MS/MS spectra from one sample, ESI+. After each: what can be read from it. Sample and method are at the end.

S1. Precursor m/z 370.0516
81.0705 (8.6)
97.0285 (11.4) (C5H5O2+)
114.0397 (6.5)
119.0105 (25.8) (C5H4NaO2+)
120.9659 (32.4)
136.0615 (13.2)
158.0433 (45.2)
234.9965 (7.6)
250.0920 (9.6) (C8H13N5NaO3+)
370.0516 (100.0) (C10H14N5NaO7P+ precursor)
Assignment: Putatively adenosine 5'-monophosphate (C10H14N5O7P, [M+Na]+): Nc1ncnc2c1ncn2C1OC(COP(=O)(O)O)C(O)C1O. Retention time: 1.2 min.

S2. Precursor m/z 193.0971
59.0500 (2.8)
97.0079 (5.5)
133.0075 (11.9)
134.0603 (3.3)
148.0391 (8.7) (C8H6NO2+ (loss of C2H7N))
148.0756 (9.9) (C9H10NO+ (loss of CH3NO))
151.0181 (18.1)
158.0601 (4.4) (C10H8NO+ (loss of H2O + NH3))
176.0705 (100.0) (C10H10NO2+ (loss of NH3))
193.0971 (25.3) (C10H13N2O2+ precursor)
Assignment: Ion formula probably C10H13N2O2+. Retention time: 1.8 min.
Chance of each structure for C10H12N2O2 [M+H]+: 3-(2-aminoethyl)-5-hydroxy-1,3-dihydroindol-2-one, NCCC1C(=O)Nc2ccc(O)cc21 0.33; something else 0.67

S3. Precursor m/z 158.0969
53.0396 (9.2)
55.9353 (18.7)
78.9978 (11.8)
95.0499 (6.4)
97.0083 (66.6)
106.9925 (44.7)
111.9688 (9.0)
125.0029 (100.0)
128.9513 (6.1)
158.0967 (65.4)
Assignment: Unknown. Retention time: 3.1 min.

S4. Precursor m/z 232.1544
57.0342 (1.6)
60.0815 (13.3) (C3H10N+)
85.0289 (100.0) (C4H5O2+)
173.0807 (11.3) (C8H13O4+ (loss of C3H9N))
232.1540 (28.0) (C11H22NO4+ precursor)
Assignment: Composition C11H22NO4+; not identified further. Class: Fatty Acyls. Retention time: 4.4 min.

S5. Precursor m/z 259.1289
56.0502 (5.1) (C3H6N+)
67.0548 (6.1)
82.0657 (3.7)
84.0450 (48.6) (C4H6NO+)
84.0813 (100.0) (C5H10N+)
130.0499 (10.4) (C5H8NO3+)
130.0862 (29.8) (C6H12NO2+)
196.0970 (5.4) (C10H14NO3+ (loss of CH5NO2))
241.1179 (4.1)
259.1292 (17.2) (C11H19N2O5+ precursor)
Assignment: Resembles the [M+H]+ spectrum of gamma-Glutamylleucine (CC(C)CC(N=C(O)CCC(N)C(=O)O)C(=O)O, m/z 261.1445); the precursor differs by -H2. 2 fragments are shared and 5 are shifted. Ion C11H19N2O5+, neutral C11H18N2O5. The scaffold is a hypothesis. Retention time: 4.4 min.

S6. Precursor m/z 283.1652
67.0549 (17.3) (C5H7+)
69.0706 (12.5) (C5H9+)
82.0657 (74.2) (C5H8N+)
84.0813 (100.0) (C5H10N+)
126.0916 (15.3) (C7H12NO+)
178.1225 (70.7) (C11H16NO+)
195.1491 (31.3) (C11H19N2O+ (loss of C3H4O3))
237.1588 (20.6)
241.1551 (12.8) (C12H21N2O3+ (loss of C2H2O))
283.1645 (44.4) (C14H23N2O4+ precursor)
Assignment: Composition C14H23N2O4+; not identified further. Class: Carboxylic acids and derivatives. Retention time: 4.8 min.
Chance of each structure for C14H22N2O4 [M+H]+: C#CCCCC(=O)NCCCCC(NC(C)=O)C(=O)O (in silico) 0.07; CC(=O)NC(CCCCN1CCC=C(C=O)C1)C(=O)O 0.04; something else 0.89

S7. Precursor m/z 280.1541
57.0343 (1.8)
60.0816 (13.9) (C3H10N+ protonated trimethylamine)
68.9583 (1.3)
85.0289 (100.0) (C4H5O2+ acylcarnitine marker)
91.0546 (7.4) (C7H7+ benzyl/tropylium)
97.0654 (1.1)
120.0810 (1.8)
144.1015 (1.6) (C7H14NO2+)
221.0803 (4.0)
280.1537 (41.6) (C15H22NO4+ precursor)
Assignment: Phenylacetyl-carnitine, C15H22NO4, [M]+, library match (level 2). SMILES C[N+](C)(C)CC(CC(=O)O)OC(=O)Cc1ccccc1. Retention time: 4.9 min.

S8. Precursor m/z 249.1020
104.0498 (1.8)
118.0652 (10.0) (C8H8N+)
128.0493 (2.9)
130.0653 (0.9)
132.0444 (90.4) (C8H6NO+)
146.0599 (32.9) (C9H8NO+)
174.0548 (1.1)
221.1064 (1.5)
231.0903 (1.7)
249.1019 (100.0) (C16H13N2O+ precursor)
Assignment: Likely formula C16H12N2O ([M+H]+, ion C16H13N2O+). Class: Indoles and derivatives. Retention time: 5.0 min.
Chance of each structure for C16H12N2O [M+H]+: 2-(1H-indol-3-yl)-1,2-dihydroindol-3-one, O=C1c2ccccc2NC1c1c[nH]c2ccccc12 0.33; 3-(1H-indol-3-yl)-1,3-dihydroindol-2-one, OC1=Nc2ccccc2C1c1c[nH]c2ccccc12 (in silico) 0.04; 2-(1H-indol-3-ylmethylideneamino)benzaldehyde, O=Cc1ccccc1N=Cc1c[nH]c2ccccc12 0.04; something else 0.59

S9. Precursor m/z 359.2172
70.0658 (17.6) (C4H8N+)
82.0657 (11.1) (C5H8N+)
84.0813 (48.7) (C5H10N+)
96.0812 (27.8) (C6H10N+)
113.1076 (12.6) (C6H13N2+)
128.0704 (28.9) (C6H10NO2+)
140.0705 (33.5) (C7H10NO2+)
155.1180 (38.7) (C8H15N2O+)
245.1131 (29.3) (C10H17N2O5+)
359.2168 (100.0) (C17H31N2O6+ precursor)
Assignment: Likely formula C17H30N2O6 ([M+H]+, ion C17H31N2O6+). Class: Carboxylic acids and derivatives. Retention time: 5.0 min.

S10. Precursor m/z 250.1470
55.0551 (10.4) (C4H7+)
69.0706 (100.0) (C5H9+)
88.0397 (4.3) (C3H6NO2+)
94.0655 (5.8) (C6H8N+)
111.1171 (23.0) (C8H15+)
129.1272 (8.5) (C8H17O+)
146.0594 (7.1)
158.0449 (3.5)
174.0550 (3.7)
233.1201 (11.8)
Assignment: Composition C11H24NO3S+; not identified further. Class: Carboxylic acids and derivatives. Retention time: 5.2 min.

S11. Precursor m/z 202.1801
57.0706 (53.9) (C4H9+)
71.0862 (43.9) (C5H11+)
72.0450 (6.5) (C3H6NO+)
78.0853 (2.6)
90.0554 (32.4) (C3H8NO2+)
142.1589 (37.3) (C9H20N+ (loss of C2H4O2))
189.9419 (2.4)
202.1800 (100.0) (C11H24NO2+ precursor)
Assignment: Likely formula C11H23NO2 ([M+H]+, ion C11H24NO2+). Class: Carboxylic acids and derivatives. Retention time: 5.3 min.

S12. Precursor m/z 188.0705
55.0186 (14.6) (C3H3O+)
73.9584 (3.0)
118.0653 (39.2) (C8H8N+ (loss of C3H2O2))
132.0443 (6.7) (C8H6NO+ (loss of C3H4O))
132.0807 (18.1) (C9H10N+ (loss of C2O2))
146.0602 (12.5) (C9H8NO+ (loss of C2H2O))
160.0756 (100.0) (C10H10NO+ (loss of CO))
188.0706 (20.2) (C11H10NO2+ precursor)
Assignment: Composition C11H10NO2+; not identified further. Retention time: 5.3 min.

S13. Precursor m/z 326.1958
85.0289 (100.0) (C4H5O2+)
93.0370 (6.8)
152.9112 (6.0)
165.0908 (13.0) (C10H13O2+)
183.1015 (23.8) (C10H15O3+)
186.8610 (5.7)
196.2280 (6.1)
198.0273 (6.2)
267.1223 (9.9) (C14H19O5+ (loss of C3H9N))
326.1967 (42.9) (C17H28NO5+ precursor)
Assignment: Composition C17H28NO5+; not identified further. Retention time: 5.7 min.

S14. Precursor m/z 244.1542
71.0499 (11.3) (C4H7O+)
71.0863 (12.1) (C5H11+)
85.0289 (13.4) (C4H5O2+)
90.0556 (30.7) (C3H8NO2+)
95.0861 (44.9) (C7H11+)
109.1015 (12.8) (C8H13+)
137.0957 (15.0) (C9H13O+)
155.1066 (100.0) (C9H15O2+ (loss of C3H7NO2))
166.1229 (21.9) (C10H16NO+ (loss of C2H6O3))
226.1441 (25.8) (C12H20NO3+ (loss of H2O))
Assignment: Composition C12H22NO4+; not identified further. Retention time: 5.7 min.

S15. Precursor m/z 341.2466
81.0704 (13.4) (C6H9+)
95.0859 (11.4) (C7H11+)
105.0702 (16.1) (C8H9+)
107.0858 (12.3) (C8H11+)
119.0854 (11.5) (C9H11+)
121.1012 (14.5) (C9H13+)
133.1012 (15.8) (C10H13+)
145.1008 (11.4) (C11H13+)
159.1168 (22.6) (C12H15+)
341.2469 (100.0) (C23H33O2+ precursor)
Assignment: Composition C23H33O2+; not identified further. Class: Steroids and steroid derivatives. Retention time: 6.1 min.

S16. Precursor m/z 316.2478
57.0342 (2.7)
60.0816 (16.1) (C3H10N+)
81.0706 (2.3)
85.0289 (100.0) (C4H5O2+)
144.1017 (2.0)
178.0656 (1.4)
187.8183 (1.9)
257.1736 (2.1)
316.2481 (34.2) (C17H34NO4+ precursor)
Assignment: Composition C17H34NO4+; not identified further. Class: Fatty Acyls. Retention time: 6.3 min.

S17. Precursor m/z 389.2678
81.0706 (15.4) (C6H9+)
93.0703 (20.2) (C7H9+)
95.0859 (27.8) (C7H11+)
107.0857 (15.4) (C8H11+)
271.1699 (15.3) (C18H23O2+)
317.2262 (21.6) (C24H29+ (loss of H8O4))
335.2367 (42.2) (C24H31O+ (loss of 3 H2O))
353.2471 (100.0) (C24H33O2+ (loss of 2 H2O))
371.2577 (53.3) (C24H35O3+ (loss of H2O))
389.2678 (94.5) (C24H37O4+ precursor)
Assignment: Composition C24H37O4+; not identified further. Class: Steroids and steroid derivatives. Retention time: 6.6 min.

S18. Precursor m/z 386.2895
55.0549 (20.9) (C4H7+)
60.0814 (26.4) (C3H10N+)
67.0551 (39.5) (C5H7+)
81.0705 (28.7) (C6H9+)
83.0861 (18.0) (C6H11+)
85.0289 (24.3) (C4H5O2+)
95.0859 (79.6) (C7H11+)
109.1013 (45.2) (C8H13+)
165.1637 (11.5) (C12H21+)
386.2902 (100.0) (C21H40NO5+ precursor)
Assignment: Composition C21H40NO5+; not identified further. Retention time: 6.9 min.

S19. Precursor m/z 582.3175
60.0815 (50.8) (C3H10N+)
71.0736 (16.3)
86.0969 (94.6) (C5H12N+)
104.1073 (98.4) (C5H14NO+)
124.9997 (34.9)
184.0731 (100.0)
234.9312 (6.2)
244.8427 (7.7)
458.1344 (6.4)
582.3177 (97.8) (C28H50NNaO8P+ precursor)
Assignment: Composition C28H50NNaO8P+; not identified further. Class: Glycerophospholipids. Another ion of the same compound would help confirm this. Retention time: 7.6 min.

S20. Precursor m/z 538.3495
60.0816 (29.5) (C3H10N+)
62.9625 (6.0)
81.0703 (5.6) (C6H9+)
86.0970 (63.6) (C5H12N+)
104.1073 (79.5) (C5H14NO+)
125.0001 (25.6) (C2H6O4P+)
155.9734 (6.4)
184.0732 (100.0) (C5H15NO4P+)
520.3383 (9.2)
538.3465 (59.7) (C26H53NO8P+ precursor)
Assignment: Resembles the [M]+ spectrum of LPC 18:1 (m/z 522.3554); the precursor differs by +O. (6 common, 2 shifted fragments) That gives C26H53NO8P+. Likely change: an extra oxygen (hydroxylated or oxidized form). Retention time: 7.8 min.

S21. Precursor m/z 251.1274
71.0862 (13.8) (C5H11+)
79.0548 (22.5) (C6H7+)
81.0705 (13.0) (C6H9+)
93.0705 (12.8) (C7H9+)
107.0497 (29.0) (C7H7O+)
125.0600 (12.4) (C7H9O2+)
177.1275 (15.4) (C12H17O+ (loss of C2H2O3))
195.1014 (23.5) (C11H15O3+ (loss of C3H4O))
205.1219 (29.1) (C13H17O2+ (loss of CH2O2))
207.1378 (100.0) (C13H19O2+ (loss of CO2))
Assignment: Composition C14H19O4+; not identified further. Retention time: 7.9 min.

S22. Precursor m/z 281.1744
55.0186 (17.8) (C3H3O+)
55.0550 (23.2) (C4H7+)
57.0706 (22.1) (C4H9+)
119.0858 (18.7) (C9H11+)
133.0648 (21.5) (C9H9O+)
147.0803 (22.4) (C10H11O+)
151.0752 (39.9) (C9H11O2+)
221.1535 (24.0) (C14H21O2+ (loss of C2H4O2))
245.1532 (26.8)
263.1640 (100.0) (C16H23O3+ (loss of H2O))
Assignment: Composition C16H25O4+; not identified further. Retention time: 8.1 min.

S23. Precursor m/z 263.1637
55.0187 (28.7) (C3H3O+)
105.0701 (36.8) (C8H9+)
119.0853 (36.3) (C9H11+)
133.0647 (21.9) (C9H9O+)
147.0804 (19.8) (C10H11O+)
151.0754 (26.1) (C9H11O2+)
203.1430 (19.1) (C14H19O+ (loss of C2H4O2))
221.1535 (100.0) (C14H21O2+ (loss of C2H2O))
245.1537 (18.1) (C16H21O2+ (loss of H2O))
263.1636 (88.5) (C16H23O3+ precursor)
Assignment: Composition C16H23O3+; not identified further. Retention time: 8.4 min.

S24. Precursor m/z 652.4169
57.0703 (1.5)
60.0816 (15.1) (C3H10N+)
71.0736 (5.1)
86.0970 (51.0) (C5H12N+)
98.9845 (2.1)
104.1076 (4.3) (C5H14NO+)
124.9998 (22.0) (C2H6O4P+)
184.0732 (100.0) (C5H15NO4P+)
191.1644 (1.6)
652.4155 (27.7) (C32H63NO10P+ precursor)
Assignment: Composition C32H63NO10P+; not identified further. Class: Glycerophospholipids. Retention time: 12.3 min.

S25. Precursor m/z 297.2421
55.0549 (14.3) (C4H7+)
57.0342 (13.4) (C3H5O+)
57.0707 (25.3) (C4H9+)
67.0549 (26.1) (C5H7+)
71.0861 (14.3) (C5H11+)
81.0704 (25.6) (C6H9+)
95.0861 (24.9) (C7H11+)
169.1583 (13.3) (C11H21O+)
183.1379 (100.0) (C11H19O2+)
251.2366 (24.8) (C17H31O+ (loss of CH2O2))
Assignment: Composition C18H33O3+; not identified further. Retention time: 12.5 min.

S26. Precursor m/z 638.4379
60.0815 (17.2) (C3H10N+)
69.0774 (1.9)
71.0737 (4.4)
86.0969 (54.1) (C5H12N+)
98.9845 (3.6)
104.1075 (2.9)
124.9998 (23.5) (C2H6O4P+)
184.0732 (100.0) (C5H15NO4P+)
342.0218 (1.3)
638.4377 (34.1) (C32H65NO9P+ precursor)
Assignment: Composition C32H65NO9P+; not identified further. Class: Glycerophospholipids. Retention time: 12.8 min.

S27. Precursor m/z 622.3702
56.0501 (2.0)
57.0705 (1.6)
60.0815 (20.2) (C3H10N+)
71.0735 (8.7)
86.0970 (66.5) (C5H12N+)
98.9847 (3.7)
104.1074 (5.6) (C5H14NO+)
124.9998 (28.2) (C2H6O4P+)
184.0732 (100.0) (C5H15NO4P+)
622.3701 (41.0) (C30H57NO10P+ precursor)
Assignment: Composition C30H57NO10P+; not identified further. Retention time: 12.8 min.

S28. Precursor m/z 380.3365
57.0707 (73.1) (C4H9+)
71.0863 (35.7) (C5H11+)
85.1017 (15.1) (C6H13+)
86.0970 (21.6)
89.0602 (76.2)
95.0862 (8.3) (C7H11+)
104.1073 (11.4)
133.0861 (12.6)
195.1222 (13.4)
363.3104 (100.0) (C20H43O5+ (loss of NH3))
Assignment: Composition C20H46NO5+; not identified further. Retention time: 13.3 min.

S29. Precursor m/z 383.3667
55.9352 (22.5)
57.0707 (18.1) (C4H9+)
67.0550 (25.0) (C5H7+)
72.9379 (31.9)
81.0705 (42.0) (C6H9+)
95.0860 (27.0) (C7H11+)
109.1014 (20.4) (C8H13+)
147.1165 (27.7) (C11H15+)
161.1325 (24.7) (C12H17+)
383.3676 (100.0) (C28H47+ precursor)
Assignment: Composition C28H47+; not identified further. Class: Steroids and steroid derivatives. Retention time: 13.9 min.
Chance of each structure: Campesterol, CC(C)C(C)CCC(C)C1CCC2C3CC=C4CC(O)CCC4(C)C3CCC12C as [M+H-H2O]+ 0.26; 6alpha-hydroxycampestanol, CC(C)C(C)CCC(C)C1CCC2C3CC(O)C4CC(O)CCC4(C)C3CCC12C as [M+H-2H2O]+ 0.04; something else 0.70

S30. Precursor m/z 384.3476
55.0553 (18.3) (C4H7+)
57.0708 (24.5) (C4H9+)
67.0551 (11.0) (C5H7+)
69.0707 (31.6) (C5H9+)
81.0706 (10.4) (C6H9+)
83.0865 (20.6) (C6H11+)
95.0860 (9.1) (C7H11+)
97.1018 (15.4) (C7H13+)
321.3167 (7.5) (C22H41O+ (loss of CH5NO2))
338.3423 (100.0) (C22H44NO+ (loss of CH2O2))
Assignment: Likely formula C23H45NO3 ([M+H]+, ion C23H46NO3+). Class: Fatty Acyls. Retention time: 14.7 min.

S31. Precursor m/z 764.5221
57.0708 (100.0) (C4H9+)
67.0551 (74.3) (C5H7+)
71.0863 (48.9) (C5H11+)
79.0550 (49.9) (C6H7+)
81.0706 (53.3) (C6H9+)
91.0548 (60.3) (C7H7+)
93.0704 (34.2) (C7H9+)
95.0862 (49.6) (C7H11+)
623.5034 (54.1)
764.5211 (52.1) (C43H75NO8P+ precursor)
Assignment: Lipid: PE 38:6 (C43H74NO8P, [M+H]+). Retention time: 15.5 min.

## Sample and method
Organism or sample type: Mus musculus
Instrument: Q Exactive
Preparation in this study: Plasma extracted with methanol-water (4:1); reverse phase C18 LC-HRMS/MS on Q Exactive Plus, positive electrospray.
Extract: methanol-water (4:1)
Material: blood plasma
Health: healthy
Treatment: prebiotic
Method: C18 positive, Q Exactive Plus
Strain: C57Bl/6j
Project: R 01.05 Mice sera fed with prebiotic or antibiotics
